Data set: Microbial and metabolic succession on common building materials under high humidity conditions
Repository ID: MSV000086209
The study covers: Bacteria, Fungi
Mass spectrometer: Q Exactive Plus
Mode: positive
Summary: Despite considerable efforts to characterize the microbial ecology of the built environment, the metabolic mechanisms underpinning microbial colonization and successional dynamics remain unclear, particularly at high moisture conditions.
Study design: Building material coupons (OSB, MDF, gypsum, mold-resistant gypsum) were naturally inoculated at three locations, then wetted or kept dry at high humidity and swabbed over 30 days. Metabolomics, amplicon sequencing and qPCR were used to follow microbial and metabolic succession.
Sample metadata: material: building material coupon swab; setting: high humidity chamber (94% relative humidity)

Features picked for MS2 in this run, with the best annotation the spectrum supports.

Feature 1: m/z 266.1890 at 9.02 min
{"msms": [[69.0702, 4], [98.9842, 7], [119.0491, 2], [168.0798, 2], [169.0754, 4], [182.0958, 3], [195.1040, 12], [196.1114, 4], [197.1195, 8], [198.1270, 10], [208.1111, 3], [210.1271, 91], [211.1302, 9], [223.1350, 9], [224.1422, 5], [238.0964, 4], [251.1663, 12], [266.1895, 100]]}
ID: The ion is C19H24N+. Estimated probability 0.99.
Annotated peaks: 69.0702 C5H9+; 195.1040 C14H13N+•; 196.1114 C14H14N+ loss of C5H10; 198.1270 C14H16N+ loss of C5H8; 210.1271 C15H16N+ loss of C4H8; 223.1350 C16H17N+•; 224.1422 C16H18N+ loss of C3H6; 251.1663 C18H21N+•; 266.1895 C19H24N+ (precursor)

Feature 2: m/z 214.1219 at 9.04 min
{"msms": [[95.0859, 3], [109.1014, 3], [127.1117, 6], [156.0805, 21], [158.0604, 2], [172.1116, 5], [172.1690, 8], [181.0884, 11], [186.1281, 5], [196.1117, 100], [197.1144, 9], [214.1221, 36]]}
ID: The ion is C14H16NO+. Estimated probability 1.00.
Annotated peaks: 156.0805 C11H10N+ loss of C3H6O; 172.1116 C12H14N+ loss of C2H2O; 181.0884 C13H11N+•; 186.1281 C13H16N+ loss of CO; 196.1117 C14H14N+ loss of H2O; 214.1221 C14H16NO+ (precursor)

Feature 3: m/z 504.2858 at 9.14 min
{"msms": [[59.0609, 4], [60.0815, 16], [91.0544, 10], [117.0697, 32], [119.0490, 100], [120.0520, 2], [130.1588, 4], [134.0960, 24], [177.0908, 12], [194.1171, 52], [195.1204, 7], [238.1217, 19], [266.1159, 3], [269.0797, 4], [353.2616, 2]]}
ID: The ion is C30H38N3O4+. Estimated probability 0.97.
Annotated peaks: 60.0815 C3H10N+; 91.0544 C7H7+; 117.0697 C9H9+; 119.0490 C8H7O+; 134.0960 C9H12N+; 177.0908 C11H13O2+; 194.1171 C11H16NO2+; 238.1217 C16H16NO+

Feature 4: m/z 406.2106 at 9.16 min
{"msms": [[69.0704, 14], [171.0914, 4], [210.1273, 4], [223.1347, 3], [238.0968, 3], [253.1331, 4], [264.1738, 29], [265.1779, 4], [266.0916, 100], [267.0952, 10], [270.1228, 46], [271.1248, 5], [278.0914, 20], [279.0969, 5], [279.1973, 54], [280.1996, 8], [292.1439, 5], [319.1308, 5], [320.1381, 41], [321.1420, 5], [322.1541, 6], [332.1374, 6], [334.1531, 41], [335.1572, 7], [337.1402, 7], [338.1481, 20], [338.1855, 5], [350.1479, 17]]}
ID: Ion C24H28N3O3+, likely [M+H]+ of C24H27N3O3; structure open. Likely class: Indoles and derivatives. Estimated probability 0.97.
Annotated peaks: 69.0704 C5H9+; 253.1331 C16H17N2O+; 264.1738 C19H22N+; 266.0916 C15H12N3O2+; 270.1228 C15H16N3O2+; 278.0914 C16H12N3O2+; 279.1973 C20H25N+•; 292.1439 C18H18N3O+; 320.1381 C19H18N3O2+ loss of C5H10O; 322.1541 C19H20N3O2+ loss of C5H8O; 332.1374 C20H18N3O2+ loss of C4H10O; 334.1531 C20H20N3O2+ loss of C4H8O; 338.1481 C19H20N3O3+ loss of C5H8; 338.1855 C20H24N3O2+ loss of C4H4O; 350.1479 C20H20N3O3+ loss of C4H8
Structure candidates for C24H27N3O3 [M+H]+, most likely first: C=CC(C)(C)c1[nH]c2ccc(CC3OC3(C)C)cc2c1C=c1[nH]c(=O)c(=C)[nH]c1=O 0.08; C=CC(C)(C)c1[nH]c2ccc(CC(O)C(=C)C)cc2c1C=c1[nH]c(=O)c(=C)[nH]c1=O (in silico) 0.04; something else 0.88

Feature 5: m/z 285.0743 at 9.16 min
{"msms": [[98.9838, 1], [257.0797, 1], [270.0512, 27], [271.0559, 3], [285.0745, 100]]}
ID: Ion C16H13O5+, likely [M+H]+ of C16H12O5; structure open. Estimated probability 0.78.
Annotated peaks: 270.0512 C15H10O5+•; 285.0745 C16H13O5+ (precursor)
Structure candidates for C16H12O5 [M+H]+, most likely first: Galangin 3-methyl ether, COc1c(-c2ccccc2)oc2cc(O)cc(O)c2c1=O 0.30; wogonin, COc1c(O)cc(O)c2c(=O)cc(-c3ccccc3)oc12 0.04; something else 0.66

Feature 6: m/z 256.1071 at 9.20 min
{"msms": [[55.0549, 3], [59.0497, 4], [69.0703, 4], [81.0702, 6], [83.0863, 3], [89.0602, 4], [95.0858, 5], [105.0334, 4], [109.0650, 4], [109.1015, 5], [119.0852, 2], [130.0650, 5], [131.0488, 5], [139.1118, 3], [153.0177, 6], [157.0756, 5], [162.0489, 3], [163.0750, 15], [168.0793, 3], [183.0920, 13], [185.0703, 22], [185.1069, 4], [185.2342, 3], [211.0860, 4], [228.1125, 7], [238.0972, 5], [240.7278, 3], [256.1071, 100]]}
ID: The ion is C14H14N3O2+. Estimated probability 1.00.
Annotated peaks: 55.0549 C4H7+; 59.0497 C3H7O+; 69.0703 C5H9+; 81.0702 C6H9+; 105.0334 C7H5O+; 109.0650 C7H9O+; 119.0852 C9H11+; 130.0650 C9H8N+; 131.0488 C9H7O+; 157.0756 C10H9N2+ loss of C4H5NO2; 163.0750 C10H11O2+ loss of C4H3N3; 183.0920 C12H11N2+ loss of C2H3NO2; 185.0703 C11H9N2O+ loss of C3H5NO; 185.1069 C12H13N2+ loss of C2HNO2; 211.0860 C13H11N2O+ loss of CH3NO; 228.1125 C13H14N3O+ loss of CO; 238.0972 C14H12N3O+ loss of H2O; 256.1071 C14H14N3O2+ (precursor)

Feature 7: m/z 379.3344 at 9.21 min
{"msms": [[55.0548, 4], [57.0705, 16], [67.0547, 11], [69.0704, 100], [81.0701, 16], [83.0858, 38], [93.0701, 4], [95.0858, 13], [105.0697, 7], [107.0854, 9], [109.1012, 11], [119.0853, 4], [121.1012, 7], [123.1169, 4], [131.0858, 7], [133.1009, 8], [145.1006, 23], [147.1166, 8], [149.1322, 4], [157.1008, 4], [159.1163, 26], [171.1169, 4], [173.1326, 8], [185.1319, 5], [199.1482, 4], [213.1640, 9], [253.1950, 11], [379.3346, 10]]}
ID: The ion is C28H43+. Likely class: Steroids and steroid derivatives. Estimated probability 1.00.
Annotated peaks: 57.0705 C4H9+; 67.0547 C5H7+; 69.0704 C5H9+; 81.0701 C6H9+; 83.0858 C6H11+; 93.0701 C7H9+; 95.0858 C7H11+; 105.0697 C8H9+; 107.0854 C8H11+; 109.1012 C8H13+; 119.0853 C9H11+; 121.1012 C9H13+; 131.0858 C10H11+; 133.1009 C10H13+; 145.1006 C11H13+; 147.1166 C11H15+; 149.1322 C11H17+; 157.1008 C12H13+; 159.1163 C12H15+; 173.1326 C13H17+; 185.1319 C14H17+; 199.1482 C15H19+; 213.1640 C16H21+; 253.1950 C19H25+; 379.3346 C28H43+ (precursor)
Structure candidates, most likely first: Ergosterol, CC(C)C(C)C=CC(C)C1CCC2C3=CC=C4CC(O)CCC4(C)C3CCC21C as [M+H-H2O]+ 0.26; CC(C)C(C)C=CC(C)C1CCC2C3C(O)C=C4CC(O)CCC4(C)C3CCC12C as [M+H-2H2O]+ 0.08; CC1=C(C=CC2=CCCC3(C)C2CCC3C(C)C=CC(C)C(C)C)CC(O)CC1 as [M+H-H2O]+ 0.04; ergosta-7,22-diene-3beta,6beta-diol, CC(C)C(C)C=CC(C)C1CCC2C3=CC(O)C4CC(O)CCC4(C)C3CCC21C as [M+H-2H2O]+ 0.03; something else 0.59

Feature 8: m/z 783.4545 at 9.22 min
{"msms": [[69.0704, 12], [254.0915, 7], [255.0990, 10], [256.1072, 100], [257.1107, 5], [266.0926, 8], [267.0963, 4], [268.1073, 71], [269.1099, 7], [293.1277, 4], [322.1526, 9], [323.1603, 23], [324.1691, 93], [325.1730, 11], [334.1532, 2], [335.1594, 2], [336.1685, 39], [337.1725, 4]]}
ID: The ion is C48H59N6O4+. Estimated probability 0.98.
Annotated peaks: 69.0704 C5H9+; 254.0915 C14H12N3O2+; 255.0990 C12H11N6O+; 256.1072 C14H14N3O2+; 266.0926 C15H12N3O2+; 268.1073 C15H14N3O2+; 293.1277 C18H17N2O2+; 323.1603 C17H19N6O+; 324.1691 C19H22N3O2+
Structure candidates for C24H29N3O2 [2M+H]+, most likely first: Neoechinulin D, C=CC(C)(C)c1[nH]c2cc(CC=C(C)C)ccc2c1C=C1N=C(O)C(C)N=C1O 0.18; isoechinulin A, C=CC(C)(C)c1[nH]c2ccc(CC=C(C)C)cc2c1C=C1NC(=O)C(C)NC1=O 0.14; variecolorin G, C=CC(C)(C)c1[nH]c2c(CC=C(C)C)cccc2c1C=C1N=C(O)C(C)N=C1O 0.03; something else 0.65

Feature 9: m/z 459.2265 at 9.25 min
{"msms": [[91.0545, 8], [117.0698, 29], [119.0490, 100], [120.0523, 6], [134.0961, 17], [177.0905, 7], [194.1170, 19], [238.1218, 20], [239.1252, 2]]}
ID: The ion is C28H31N2O4+. Estimated probability 1.00.
Annotated peaks: 91.0545 C7H7+; 117.0698 C9H9+; 119.0490 C8H7O+; 134.0961 C9H12N+; 177.0905 C11H13O2+; 194.1170 C11H16NO2+; 238.1218 C16H16NO+

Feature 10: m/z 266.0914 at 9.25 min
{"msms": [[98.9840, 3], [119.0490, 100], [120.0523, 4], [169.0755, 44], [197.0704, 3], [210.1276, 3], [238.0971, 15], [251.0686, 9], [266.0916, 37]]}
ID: The ion is C15H12N3O2+. Estimated probability 0.96.
Annotated peaks: 119.0490 C8H7O+; 169.0755 C11H9N2+ loss of C4H3NO2; 238.0971 C14H12N3O+ loss of CO; 266.0916 C15H12N3O2+ (precursor)

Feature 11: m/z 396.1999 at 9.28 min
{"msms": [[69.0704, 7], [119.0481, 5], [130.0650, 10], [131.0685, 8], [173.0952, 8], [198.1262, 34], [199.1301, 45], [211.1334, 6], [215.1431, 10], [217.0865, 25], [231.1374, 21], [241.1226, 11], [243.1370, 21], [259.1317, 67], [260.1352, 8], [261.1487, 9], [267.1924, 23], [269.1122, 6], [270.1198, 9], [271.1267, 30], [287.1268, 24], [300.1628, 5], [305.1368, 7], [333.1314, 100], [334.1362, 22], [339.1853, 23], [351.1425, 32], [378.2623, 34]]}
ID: Ion C20H30NO7+, likely [M+NH4]+ of C20H26O7; structure open. Estimated probability 0.96.
Annotated peaks: 69.0704 C5H9+; 119.0481 C8H7O+; 173.0952 C12H13O+; 211.1334 C12H19O3+; 215.1431 C15H19O+; 217.0865 C13H13O3+; 231.1374 C15H19O2+; 243.1370 C16H19O2+; 259.1317 C16H19O3+; 261.1487 C16H21O3+; 287.1268 C17H19O4+; 305.1368 C17H21O5+ loss of C3H9NO2; 333.1314 C18H21O6+ loss of C2H9NO; 351.1425 C18H23O7+ loss of C2H7N

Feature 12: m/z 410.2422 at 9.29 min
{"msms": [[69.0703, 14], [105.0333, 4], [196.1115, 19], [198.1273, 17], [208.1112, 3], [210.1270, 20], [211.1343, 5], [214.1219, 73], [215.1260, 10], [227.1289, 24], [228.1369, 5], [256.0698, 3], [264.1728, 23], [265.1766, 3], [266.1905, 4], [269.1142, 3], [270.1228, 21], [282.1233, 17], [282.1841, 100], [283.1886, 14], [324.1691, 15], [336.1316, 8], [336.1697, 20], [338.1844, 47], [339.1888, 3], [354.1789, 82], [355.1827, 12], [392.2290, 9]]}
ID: Ion C24H32N3O3+, likely [M+H]+ of C24H31N3O3; structure open. Estimated probability 0.97.
Annotated peaks: 69.0703 C5H9+; 105.0333 C7H5O+; 196.1115 C14H14N+; 198.1273 C14H16N+; 210.1270 C15H16N+; 214.1219 C14H16NO+; 227.1289 C15H17NO+•; 228.1369 C15H18NO+; 264.1728 C16H24O3+•; 266.1905 C19H24N+; 270.1228 C15H16N3O2+; 282.1233 C16H16N3O2+; 282.1841 C19H24NO+; 324.1691 C19H22N3O2+ loss of C5H10O; 336.1697 C20H22N3O2+ loss of C4H10O; 338.1844 C20H24N3O2+ loss of C4H8O; 354.1789 C20H24N3O3+ loss of C4H8

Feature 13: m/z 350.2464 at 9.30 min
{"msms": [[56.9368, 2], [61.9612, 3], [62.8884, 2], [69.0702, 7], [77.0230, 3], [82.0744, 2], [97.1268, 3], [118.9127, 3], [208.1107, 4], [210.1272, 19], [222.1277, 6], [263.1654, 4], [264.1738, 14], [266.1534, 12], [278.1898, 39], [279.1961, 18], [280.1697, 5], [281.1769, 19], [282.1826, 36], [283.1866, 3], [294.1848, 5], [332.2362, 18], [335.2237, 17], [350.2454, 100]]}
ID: The ion is C24H32NO+. May be an in-source fragment. Estimated probability 0.92.
Annotated peaks: 69.0702 C5H9+; 208.1107 C15H14N+; 210.1272 C15H16N+; 222.1277 C16H16N+; 263.1654 C19H21N+•; 264.1738 C19H22N+ loss of C5H10O; 266.1534 C18H20NO+ loss of C6H12; 278.1898 C20H24N+ loss of C4H8O; 280.1697 C19H22NO+ loss of C5H10; 281.1769 C19H23NO+•; 294.1848 C20H24NO+ loss of C4H8; 332.2362 C24H30N+ loss of H2O; 335.2237 C23H29NO+•; 350.2454 C24H32NO+ (precursor)

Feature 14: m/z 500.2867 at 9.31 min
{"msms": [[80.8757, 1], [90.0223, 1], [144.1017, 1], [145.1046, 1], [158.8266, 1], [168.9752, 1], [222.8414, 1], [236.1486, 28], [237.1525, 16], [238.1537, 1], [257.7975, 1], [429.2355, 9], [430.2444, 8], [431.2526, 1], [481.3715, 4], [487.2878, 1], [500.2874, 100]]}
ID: Ion C29H39N3NaO3+, likely [M+Na]+ of C29H39N3O3; structure open. Another ion of the same compound would help confirm this. Estimated probability 0.91.
Annotated peaks: 430.2444 C25H33N3NaO2+ loss of C4H6O; 500.2874 C29H39N3NaO3+ (precursor)

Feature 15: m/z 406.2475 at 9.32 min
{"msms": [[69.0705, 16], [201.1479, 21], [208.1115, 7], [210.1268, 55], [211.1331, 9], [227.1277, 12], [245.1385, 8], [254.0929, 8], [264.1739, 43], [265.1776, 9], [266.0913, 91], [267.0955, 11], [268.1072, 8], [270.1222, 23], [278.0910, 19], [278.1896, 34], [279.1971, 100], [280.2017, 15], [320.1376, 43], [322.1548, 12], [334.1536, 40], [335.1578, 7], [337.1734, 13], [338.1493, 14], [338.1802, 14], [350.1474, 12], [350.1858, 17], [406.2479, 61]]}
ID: The ion is C25H32N3O2+. May be an in-source fragment. Estimated probability 1.00.
Annotated peaks: 69.0705 C5H9+; 208.1115 C15H14N+; 210.1268 C15H16N+; 254.0929 C14H12N3O2+; 264.1739 C19H22N+; 266.0913 C15H12N3O2+; 268.1072 C15H14N3O2+; 270.1222 C15H16N3O2+; 278.0910 C16H12N3O2+; 278.1896 C20H24N+; 279.1971 C20H25N+•; 320.1376 C19H18N3O2+ loss of C6H14; 322.1548 C19H20N3O2+ loss of C6H12; 334.1536 C20H20N3O2+ loss of C5H12; 350.1858 C21H24N3O2+ loss of C4H8; 406.2479 C25H32N3O2+ (precursor)

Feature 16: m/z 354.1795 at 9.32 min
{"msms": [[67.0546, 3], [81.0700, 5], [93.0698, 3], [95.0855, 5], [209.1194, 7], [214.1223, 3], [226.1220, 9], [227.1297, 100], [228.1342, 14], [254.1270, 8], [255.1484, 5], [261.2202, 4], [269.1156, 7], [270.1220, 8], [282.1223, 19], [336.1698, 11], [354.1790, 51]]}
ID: Ion formula probably C20H24N3O3+. Estimated probability 0.51. Co-elutes with 12, which gives this ion as a fragment: possibly formed in the source.
Annotated peaks: 81.0700 C6H9+; 95.0855 C7H11+; 226.1220 C15H16NO+; 227.1297 C15H17NO+•; 255.1484 C16H19N2O+ loss of C4H5NO2; 270.1220 C15H16N3O2+ loss of C5H8O; 282.1223 C16H16N3O2+ loss of C4H8O; 336.1698 C20H22N3O2+ loss of H2O; 354.1790 C20H24N3O3+ (precursor)

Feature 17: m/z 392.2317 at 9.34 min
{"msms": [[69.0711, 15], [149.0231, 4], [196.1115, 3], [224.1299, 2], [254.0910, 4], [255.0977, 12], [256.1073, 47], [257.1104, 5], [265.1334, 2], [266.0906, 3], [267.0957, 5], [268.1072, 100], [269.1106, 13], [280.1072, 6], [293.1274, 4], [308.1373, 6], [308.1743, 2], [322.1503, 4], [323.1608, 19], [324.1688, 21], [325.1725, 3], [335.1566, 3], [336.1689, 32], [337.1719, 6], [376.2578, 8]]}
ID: Ion C24H30N3O2+, likely [M+H]+ of C24H29N3O2; structure open. Estimated probability 0.99.
Annotated peaks: 254.0910 C14H12N3O2+; 256.1073 C14H14N3O2+; 268.1072 C15H14N3O2+; 280.1072 C16H14N3O2+; 293.1274 C18H17N2O2+ loss of C6H13N; 308.1373 C18H18N3O2+ loss of C6H12; 323.1608 C19H21N3O2+•; 324.1688 C19H22N3O2+ loss of C5H8; 336.1689 C20H22N3O2+ loss of C4H8
Structure candidates for C24H29N3O2 [M+H]+, most likely first: isoechinulin A, C=CC(C)(C)c1[nH]c2ccc(CC=C(C)C)cc2c1C=C1NC(=O)C(C)NC1=O 0.10; Neoechinulin D, C=CC(C)(C)c1[nH]c2cc(CC=C(C)C)ccc2c1C=C1N=C(O)C(C)N=C1O 0.04; something else 0.86

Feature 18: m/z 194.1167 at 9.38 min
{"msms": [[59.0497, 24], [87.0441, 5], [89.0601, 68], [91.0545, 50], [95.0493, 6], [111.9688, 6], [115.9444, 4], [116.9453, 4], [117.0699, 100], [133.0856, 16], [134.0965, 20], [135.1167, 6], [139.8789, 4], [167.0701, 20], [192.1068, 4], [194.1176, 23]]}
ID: Ion C11H16NO2+, likely [M+H]+ of C11H15NO2; structure open. Estimated probability 0.92.
Annotated peaks: 59.0497 C3H7O+; 87.0441 C4H7O2+; 91.0545 C7H7+; 95.0493 C6H7O+ loss of C5H9NO; 117.0699 C9H9+ loss of C2H7NO2; 134.0965 C9H12N+ loss of C2H4O2; 135.1167 C10H15+ loss of CHNO2; 194.1176 C11H16NO2+ (precursor)

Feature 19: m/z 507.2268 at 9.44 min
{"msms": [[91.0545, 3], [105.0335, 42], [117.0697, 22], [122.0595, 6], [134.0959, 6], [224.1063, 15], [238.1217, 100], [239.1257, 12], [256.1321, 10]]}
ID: [M+H]+, C32H30N2O4, O=C(NC(COC(=O)C(Cc1ccccc1)NC(=O)c1ccccc1)Cc1ccccc1)c1ccccc1, Asperphenamate [level 2].
Annotated peaks: 105.0335 C7H5O+ benzoyl; 117.0697 C9H9+; 122.0595 C7H8NO+ from *NC(=O)c1ccccc1; 134.0959 C9H12N+; 224.1063 C15H14NO+ from *C(Cc1ccccc1)NC(=O)c1ccccc1; 238.1217 C16H16NO+ from *CC(Cc1ccccc1)NC(=O)c1ccccc1; 256.1321 C16H18NO2+

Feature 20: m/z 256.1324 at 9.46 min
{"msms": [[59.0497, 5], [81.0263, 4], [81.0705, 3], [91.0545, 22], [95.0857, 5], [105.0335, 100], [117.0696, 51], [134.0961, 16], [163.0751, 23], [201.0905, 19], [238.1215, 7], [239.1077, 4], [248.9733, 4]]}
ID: The ion is C16H18NO2+. Likely class: Benzene and substituted derivatives. Estimated probability 1.00.
Annotated peaks: 59.0497 C3H7O+; 91.0545 C7H7+; 95.0857 C7H11+; 105.0335 C7H5O+; 117.0696 C9H9+; 134.0961 C9H12N+; 163.0751 C10H11O2+ loss of C6H7N; 201.0905 C13H13O2+ loss of C3H5N; 238.1215 C16H16NO+ loss of H2O
